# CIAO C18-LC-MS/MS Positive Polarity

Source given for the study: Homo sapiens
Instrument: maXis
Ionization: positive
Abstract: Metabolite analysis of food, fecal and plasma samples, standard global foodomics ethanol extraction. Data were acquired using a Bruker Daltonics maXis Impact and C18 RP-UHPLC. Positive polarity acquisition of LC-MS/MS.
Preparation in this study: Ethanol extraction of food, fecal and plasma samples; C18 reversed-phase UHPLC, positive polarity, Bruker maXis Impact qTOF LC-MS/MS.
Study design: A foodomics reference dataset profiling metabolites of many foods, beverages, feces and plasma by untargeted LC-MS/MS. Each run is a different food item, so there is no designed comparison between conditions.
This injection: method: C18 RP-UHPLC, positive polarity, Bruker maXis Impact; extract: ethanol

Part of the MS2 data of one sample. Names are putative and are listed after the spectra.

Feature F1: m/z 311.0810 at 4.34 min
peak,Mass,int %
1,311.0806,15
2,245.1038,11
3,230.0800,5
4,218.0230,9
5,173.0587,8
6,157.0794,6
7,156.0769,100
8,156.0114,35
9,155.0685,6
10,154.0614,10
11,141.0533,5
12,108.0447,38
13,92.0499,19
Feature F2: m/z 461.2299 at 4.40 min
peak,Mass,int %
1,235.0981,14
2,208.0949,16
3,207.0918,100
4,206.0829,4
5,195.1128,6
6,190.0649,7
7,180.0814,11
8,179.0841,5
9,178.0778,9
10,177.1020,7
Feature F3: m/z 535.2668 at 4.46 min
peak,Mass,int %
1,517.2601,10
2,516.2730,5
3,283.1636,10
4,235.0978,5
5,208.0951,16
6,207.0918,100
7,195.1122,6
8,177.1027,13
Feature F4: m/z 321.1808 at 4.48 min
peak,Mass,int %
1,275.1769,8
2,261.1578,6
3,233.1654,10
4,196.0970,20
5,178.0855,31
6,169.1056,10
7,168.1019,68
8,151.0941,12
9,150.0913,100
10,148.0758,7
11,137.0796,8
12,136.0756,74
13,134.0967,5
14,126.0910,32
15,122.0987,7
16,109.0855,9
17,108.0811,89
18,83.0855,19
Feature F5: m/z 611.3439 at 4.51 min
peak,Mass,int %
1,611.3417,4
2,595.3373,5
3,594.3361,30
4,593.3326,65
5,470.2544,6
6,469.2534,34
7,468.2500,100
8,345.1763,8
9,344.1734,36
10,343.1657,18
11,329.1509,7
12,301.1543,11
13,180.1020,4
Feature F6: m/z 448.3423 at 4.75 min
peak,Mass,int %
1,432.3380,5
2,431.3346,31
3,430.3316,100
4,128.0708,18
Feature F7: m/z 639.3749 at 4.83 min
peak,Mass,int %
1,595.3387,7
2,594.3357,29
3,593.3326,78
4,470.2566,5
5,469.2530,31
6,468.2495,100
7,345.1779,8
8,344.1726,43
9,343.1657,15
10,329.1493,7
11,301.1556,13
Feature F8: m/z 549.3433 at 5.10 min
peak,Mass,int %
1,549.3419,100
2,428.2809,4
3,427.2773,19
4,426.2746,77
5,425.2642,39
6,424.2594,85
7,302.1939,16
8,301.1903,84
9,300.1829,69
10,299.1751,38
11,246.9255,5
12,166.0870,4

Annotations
F1 (311.0810): Composition C12H15N4O4S+; not identified further.
Annotated peaks: 92.0499: C6H6N+; 108.0447: C6H6NO+; 154.0614: C6H8N3O2+ (loss of C6H7NO2S); 156.0114: C6H6NO2S+ (loss of C6H9N3O2); 156.0769: C6H10N3O2+ (loss of C6H5NO2S); 218.0230: C6H8N3O4S+ (loss of C6H7N); 245.1038: C12H13N4O2+ (loss of H2O2S); 311.0806: precursor
F2 (461.2299): Composition C25H29N6O3+; not identified further.
Annotated peaks: 177.1020: C10H13N2O+; 180.0814: C13H10N+; 190.0649: C14H8N+; 195.1128: C10H15N2O2+; 207.0918: C14H11N2+; 235.0981: C14H11N4+
F3 (535.2668): Best formula C26H31FN10O2 as [M+H]+; not identified further.
Annotated peaks: 207.0918: C14H11N2+; 235.0978: C14H11N4+; 283.1636: C10H19N8O2+; 517.2601: C26H30FN10O+ (loss of H2O)
F4 (321.1808): C17H25N2O4+; most likely C17H24N2O4 as [M+H]+. No structure assigned.
Annotated peaks: 83.0855: C6H11+; 108.0811: C7H10N+; 126.0910: C7H12NO+ (loss of C10H13NO3); 134.0967: C9H12N+ (loss of C8H13NO4); 136.0756: C8H10NO+ (loss of C9H15NO3); 148.0758: C9H10NO+ (loss of C8H15NO3); 150.0913: C9H12NO+ (loss of C8H13NO3); 168.1019: C9H14NO2+ (loss of C8H11NO2); 178.0855: C10H12NO2+ (loss of C7H13NO2); 196.0970: C10H14NO3+ (loss of C7H11NO); 233.1654: C14H21N2O+ (loss of C3H4O3); 275.1769: C16H23N2O2+ (loss of CH2O2)
F5 (611.3439): C33H47N4O7+; most likely C33H46N4O7 as [M+H]+. No structure assigned. (p = 0.99).
Annotated peaks: 180.1020: C10H14NO2+; 301.1543: C17H21N2O3+; 329.1509: C18H21N2O4+; 343.1657: C19H23N2O4+; 344.1734: C19H24N2O4+•; 468.2500: C26H34N3O5+ (loss of C7H13NO2); 593.3326: C33H45N4O6+ (loss of H2O); 611.3417: precursor
Ranked candidates for C33H46N4O7 [M+H]+: CCC1C(C=C2NC(Cc3[nH]c(CC4NC(=O)C(C(C)O)=C4C)c(C)c3CCC(=O)O)=C(CCC(=O)O)C2C)NC(=O)C1C: 6%; CC=C1C(O)NC(Cc2[nH]c(C=c3[nH]c(=C(O)C4NC(=O)C(C)C4CC)c(C)c3CCC(=O)O)c(CCC(=O)O)c2C)C1C: 6%; other: 88%
F6 (448.3423): Composition C27H46NO4+; not identified further. Likely class: Steroids and steroid derivatives. (p = 1.00).
Annotated peaks: 128.0708: C6H10NO2+; 430.3316: C27H44NO3+ (loss of H2O)
F7 (639.3749): C35H51N4O7+; most likely C35H50N4O7 as [M+H]+. No structure assigned.
Annotated peaks: 301.1556: C17H21N2O3+; 329.1493: C18H21N2O4+; 343.1657: C19H23N2O4+; 344.1726: C19H24N2O4+•; 468.2495: C26H34N3O5+ (loss of C9H17NO2); 593.3326: C33H45N4O6+ (loss of C2H6O)
F8 (549.3433): C32H45N4O4+; most likely C32H44N4O4 as [M+H]+. No structure assigned.
Annotated peaks: 166.0870: C9H12NO2+; 299.1751: C18H23N2O2+; 300.1829: C18H24N2O2+•; 301.1903: C18H25N2O2+; 424.2594: C25H34N3O3+ (loss of C7H11NO); 426.2746: C25H36N3O3+ (loss of C7H9NO); 549.3419: precursor
